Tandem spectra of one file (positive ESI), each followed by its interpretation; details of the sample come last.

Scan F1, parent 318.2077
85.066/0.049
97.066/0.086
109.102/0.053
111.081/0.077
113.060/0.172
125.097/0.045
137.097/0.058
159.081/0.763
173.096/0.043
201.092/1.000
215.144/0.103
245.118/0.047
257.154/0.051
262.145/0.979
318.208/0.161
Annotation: Ion formula C19H28NO3+; adduct and structure open. Confidence 0.98. tR 5.1 min.
Assigned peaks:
- m/z 318.208 C19H28NO3+ (precursor)
- m/z 262.145 C15H20NO3+ (loss of C4H8)
- m/z 257.154 C17H21O2+ (loss of C2H7NO)
- m/z 245.118 C15H17O3+ (loss of C4H11N)
- m/z 215.144 C15H19O+ (loss of C4H9NO2)
- m/z 201.092 C13H13O2+ (loss of C6H15NO)
- m/z 173.096 C12H13O+ (loss of C7H15NO2)
- m/z 159.081 C11H11O+ (loss of C8H17NO2)
- m/z 137.097 C9H13O+ (loss of C10H15NO2)
- m/z 125.097 C8H13O+ (loss of C11H15NO2)
- m/z 113.060 C6H9O2+
- m/z 111.081 C7H11O+
- m/z 109.102 C8H13+
- m/z 97.066 C6H9O+
- m/z 85.066 C5H9O+

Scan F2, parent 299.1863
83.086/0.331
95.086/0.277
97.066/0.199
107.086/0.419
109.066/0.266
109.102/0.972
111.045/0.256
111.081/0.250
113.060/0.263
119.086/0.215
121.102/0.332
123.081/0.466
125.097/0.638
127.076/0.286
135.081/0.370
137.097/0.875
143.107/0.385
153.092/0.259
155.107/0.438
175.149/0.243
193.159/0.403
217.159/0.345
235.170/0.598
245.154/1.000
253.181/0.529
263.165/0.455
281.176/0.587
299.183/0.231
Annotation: Ion formula C16H27O5+; adduct and structure open. Confidence 0.99. tR 5.1 min.
Assigned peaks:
- m/z 299.183 C16H27O5+ (precursor)
- m/z 281.176 C16H25O4+ (loss of H2O)
- m/z 263.165 C16H23O3+ (loss of 2 H2O)
- m/z 253.181 C15H25O3+ (loss of CH2O2)
- m/z 245.154 C16H21O2+ (loss of 3 H2O)
- m/z 235.170 C15H23O2+ (loss of CH2O2 + H2O)
- m/z 217.159 C15H21O+ (loss of CH6O4)
- m/z 193.159 C13H21O+ (loss of C3H6O4)
- m/z 175.149 C13H19+ (loss of C3H8O5)
- m/z 155.107 C9H15O2+ (loss of C7H12O3)
- m/z 153.092 C9H13O2+ (loss of C7H14O3)
- m/z 143.107 C8H15O2+ (loss of C8H12O3)
- m/z 137.097 C9H13O+ (loss of C7H14O4)
- m/z 135.081 C9H11O+ (loss of C7H16O4)
- m/z 127.076 C7H11O2+ (loss of C9H16O3)
- m/z 125.097 C8H13O+ (loss of C8H14O4)
- m/z 123.081 C8H11O+ (loss of C8H16O4)
- m/z 121.102 C9H13+ (loss of C7H14O5)
- m/z 119.086 C9H11+ (loss of C7H16O5)
- m/z 113.060 C6H9O2+ (loss of C10H18O3)
- m/z 111.081 C7H11O+ (loss of C9H16O4)
- m/z 111.045 C6H7O2+ (loss of C10H20O3)
- m/z 109.102 C8H13+ (loss of C8H14O5)
- m/z 109.066 C7H9O+ (loss of C9H18O4)
- m/z 107.086 C8H11+ (loss of C8H16O5)
- m/z 97.066 C6H9O+
- m/z 95.086 C7H11+
- m/z 83.086 C6H11+

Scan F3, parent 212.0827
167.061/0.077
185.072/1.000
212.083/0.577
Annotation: C12H10N3O+; most likely C12H9N3O as [M+H]+. No structure assigned. Confidence 0.98. tR 5.1 min.
Possible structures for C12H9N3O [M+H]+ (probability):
- 9H-Pyrido[3,4-b]indole-1-carboxamide, NC(=O)c1nccc2c1[nH]c1ccccc12, p=0.25
- 9H-pyrido[3,4-b]indole-3-carboxamide, NC(=O)c1cc2c(cn1)[nH]c1ccccc12, p=0.12
- none of these, p=0.63
Assigned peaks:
- m/z 212.083 C12H10N3O+ (precursor)
- m/z 185.072 C11H9N2O+ (loss of HCN)
- m/z 167.061 C11H7N2+ (loss of CH3NO)

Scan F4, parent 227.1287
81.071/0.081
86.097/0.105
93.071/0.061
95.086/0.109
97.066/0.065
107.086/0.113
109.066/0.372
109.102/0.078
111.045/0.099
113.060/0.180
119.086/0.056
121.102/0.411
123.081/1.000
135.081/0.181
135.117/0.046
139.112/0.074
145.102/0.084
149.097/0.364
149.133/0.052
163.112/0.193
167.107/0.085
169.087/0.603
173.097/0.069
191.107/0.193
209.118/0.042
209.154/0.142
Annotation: The ion is best explained as C12H19O4+. tR 5.1 min.
Assigned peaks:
- m/z 209.118 C12H17O3+ (loss of H2O)
- m/z 191.107 C12H15O2+ (loss of 2 H2O)
- m/z 173.097 C12H13O+ (loss of 3 H2O)
- m/z 169.087 C9H13O3+ (loss of C3H6O)
- m/z 167.107 C10H15O2+ (loss of C2H4O2)
- m/z 163.112 C11H15O+ (loss of CH2O2 + H2O)
- m/z 149.133 C11H17+ (loss of CH2O4)
- m/z 149.097 C10H13O+ (loss of C2H6O3)
- m/z 145.102 C11H13+ (loss of CH6O4)
- m/z 139.112 C9H15O+ (loss of C3H4O3)
- m/z 135.117 C10H15+ (loss of C2H4O4)
- m/z 135.081 C9H11O+ (loss of C3H8O3)
- m/z 123.081 C8H11O+ (loss of C4H8O3)
- m/z 121.102 C9H13+ (loss of C3H6O4)
- m/z 119.086 C9H11+ (loss of C3H8O4)
- m/z 113.060 C6H9O2+ (loss of C6H10O2)
- m/z 111.045 C6H7O2+ (loss of C6H12O2)
- m/z 109.102 C8H13+ (loss of C4H6O4)
- m/z 109.066 C7H9O+ (loss of C5H10O3)
- m/z 107.086 C8H11+ (loss of C4H8O4)
- m/z 97.066 C6H9O+ (loss of C6H10O3)
- m/z 95.086 C7H11+ (loss of C5H8O4)
- m/z 93.071 C7H9+ (loss of C5H10O4)
- m/z 81.071 C6H9+ (loss of C6H10O4)

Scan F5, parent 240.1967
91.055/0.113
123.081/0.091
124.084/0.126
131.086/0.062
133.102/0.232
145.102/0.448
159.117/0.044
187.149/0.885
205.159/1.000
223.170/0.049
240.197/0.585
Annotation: Ion formula C14H26NO2+; adduct and structure open. Confidence 1.00. tR 5.1 min.
Possible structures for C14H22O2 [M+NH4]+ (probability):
- Rishitin, C=C(C)C1CCC2=C(C1)C(C)C(O)C(O)C2, p=0.18
- none of these, p=0.82
Assigned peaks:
- m/z 240.197 C14H26NO2+ (precursor)
- m/z 223.170 C14H23O2+ (loss of NH3)
- m/z 205.159 C14H21O+ (loss of H2O + NH3)
- m/z 187.149 C14H19+ (loss of 2 H2O + NH3)
- m/z 159.117 C12H15+ (loss of C2H11NO2)
- m/z 145.102 C11H13+ (loss of C3H13NO2)
- m/z 131.086 C10H11+ (loss of C4H15NO2)
- m/z 123.081 C8H11O+ (loss of C6H15NO)
- m/z 91.055 C7H7+ (loss of C7H19NO2)

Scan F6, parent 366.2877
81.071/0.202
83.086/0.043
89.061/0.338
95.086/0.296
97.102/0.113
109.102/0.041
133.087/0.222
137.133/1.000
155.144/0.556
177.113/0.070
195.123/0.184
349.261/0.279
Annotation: C18H40NO6+; most likely C18H36O6 as [M+NH4]+. No structure assigned. Confidence 0.99. tR 5.1 min.
Assigned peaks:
- m/z 349.261 C18H37O6+ (loss of NH3)
- m/z 195.123 C8H19O5+ (loss of C10H21NO)
- m/z 177.113 C8H17O4+ (loss of C10H23NO2)
- m/z 155.144 C10H19O+
- m/z 137.133 C10H17+
- m/z 133.087 C6H13O3+
- m/z 109.102 C8H13+
- m/z 97.102 C7H13+
- m/z 95.086 C7H11+
- m/z 89.061 C4H9O2+
- m/z 83.086 C6H11+
- m/z 81.071 C6H9+

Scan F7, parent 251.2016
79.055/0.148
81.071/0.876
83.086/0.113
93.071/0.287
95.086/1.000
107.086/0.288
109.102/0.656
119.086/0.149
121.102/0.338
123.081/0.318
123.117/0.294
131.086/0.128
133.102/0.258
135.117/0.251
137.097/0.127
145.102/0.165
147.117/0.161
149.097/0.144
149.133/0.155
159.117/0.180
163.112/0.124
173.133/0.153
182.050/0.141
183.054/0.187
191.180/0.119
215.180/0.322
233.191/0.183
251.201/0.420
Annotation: Ion formula C16H27O2+; adduct and structure open. Confidence 1.00. tR 5.1 min.
Assigned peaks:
- m/z 251.201 C16H27O2+ (precursor)
- m/z 233.191 C16H25O+ (loss of H2O)
- m/z 215.180 C16H23+ (loss of 2 H2O)
- m/z 191.180 C14H23+ (loss of C2H4O2)
- m/z 173.133 C13H17+ (loss of C3H10O2)
- m/z 163.112 C11H15O+ (loss of C5H12O)
- m/z 149.133 C11H17+ (loss of C5H10O2)
- m/z 149.097 C10H13O+ (loss of C6H14O)
- m/z 147.117 C11H15+ (loss of C5H12O2)
- m/z 137.097 C9H13O+ (loss of C7H14O)
- m/z 135.117 C10H15+ (loss of C6H12O2)
- m/z 133.102 C10H13+ (loss of C6H14O2)
- m/z 131.086 C10H11+ (loss of C6H16O2)
- m/z 123.117 C9H15+ (loss of C7H12O2)
- m/z 123.081 C8H11O+ (loss of C8H16O)
- m/z 121.102 C9H13+ (loss of C7H14O2)
- m/z 119.086 C9H11+ (loss of C7H16O2)
- m/z 109.102 C8H13+ (loss of C8H14O2)
- m/z 107.086 C8H11+ (loss of C8H16O2)
- m/z 95.086 C7H11+ (loss of C9H16O2)
- m/z 93.071 C7H9+ (loss of C9H18O2)
- m/z 83.086 C6H11+ (loss of C10H16O2)
- m/z 81.071 C6H9+ (loss of C10H18O2)
- m/z 79.055 C6H7+ (loss of C10H20O2)

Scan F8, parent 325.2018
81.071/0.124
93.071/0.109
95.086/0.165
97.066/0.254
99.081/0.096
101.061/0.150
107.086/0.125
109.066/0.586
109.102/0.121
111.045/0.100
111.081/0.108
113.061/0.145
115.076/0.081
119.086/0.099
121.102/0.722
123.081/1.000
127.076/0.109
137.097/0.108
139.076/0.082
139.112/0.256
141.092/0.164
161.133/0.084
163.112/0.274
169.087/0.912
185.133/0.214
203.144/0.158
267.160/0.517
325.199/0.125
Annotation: Ion formula C18H29O5+; adduct and structure open. Confidence 0.99. tR 5.1 min.
Assigned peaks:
- m/z 325.199 C18H29O5+ (precursor)
- m/z 267.160 C15H23O4+ (loss of C3H6O)
- m/z 203.144 C14H19O+ (loss of C4H10O4)
- m/z 169.087 C9H13O3+ (loss of C9H16O2)
- m/z 163.112 C11H15O+ (loss of C7H14O4)
- m/z 161.133 C12H17+ (loss of C6H12O5)
- m/z 141.092 C8H13O2+ (loss of C10H16O3)
- m/z 139.112 C9H15O+ (loss of C9H14O4)
- m/z 139.076 C8H11O2+ (loss of C10H18O3)
- m/z 137.097 C9H13O+ (loss of C9H16O4)
- m/z 127.076 C7H11O2+ (loss of C11H18O3)
- m/z 123.081 C8H11O+
- m/z 121.102 C9H13+
- m/z 119.086 C9H11+
- m/z 115.076 C6H11O2+
- m/z 113.061 C6H9O2+
- m/z 111.081 C7H11O+
- m/z 111.045 C6H7O2+
- m/z 109.102 C8H13+
- m/z 109.066 C7H9O+
- m/z 107.086 C8H11+
- m/z 101.061 C5H9O2+
- m/z 99.081 C6H11O+
- m/z 97.066 C6H9O+
- m/z 95.086 C7H11+
- m/z 93.071 C7H9+
- m/z 81.071 C6H9+

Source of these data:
The study covers: Epicoccum, Bacillus
Acquired on: Q Exactive
Preparation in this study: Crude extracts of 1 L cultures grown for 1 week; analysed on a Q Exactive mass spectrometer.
Time: 1 week
Material: crude extract of culture
Title: Florida Citrus Strains crude extracts - 02212020
Tags: citrus
